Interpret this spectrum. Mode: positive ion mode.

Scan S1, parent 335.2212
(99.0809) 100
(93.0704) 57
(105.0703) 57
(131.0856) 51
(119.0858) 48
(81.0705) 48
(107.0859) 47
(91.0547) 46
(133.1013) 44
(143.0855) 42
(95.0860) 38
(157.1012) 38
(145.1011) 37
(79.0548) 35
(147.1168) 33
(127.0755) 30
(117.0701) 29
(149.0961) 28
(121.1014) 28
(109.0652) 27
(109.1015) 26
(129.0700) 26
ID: C20H31O4+; most likely C20H30O4 as [M+H]+. No structure assigned. It comes off at 8.2 min.
Peaks:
  79.0548 C6H7+
  81.0705 C6H9+
  91.0547 C7H7+
  93.0704 C7H9+
  95.0860 C7H11+
  99.0809 C6H11O+
  105.0703 C8H9+
  107.0859 C8H11+
  109.0652 C7H9O+
  109.1015 C8H13+
  117.0701 C9H9+
  119.0858 C9H11+
  127.0755 C7H11O2+
  129.0700 C10H9+
  143.0855 C11H11+
  147.1168 C11H15+
  149.0961 C10H13O+
  157.1012 C12H13+

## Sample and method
Source given for the study: environmental samples
Acquired on: Q Exactive
This injection: setting: sea foam; material: seawater dissolved organic matter; extract: PPL solid-phase extraction; method: positive mode
Dataset: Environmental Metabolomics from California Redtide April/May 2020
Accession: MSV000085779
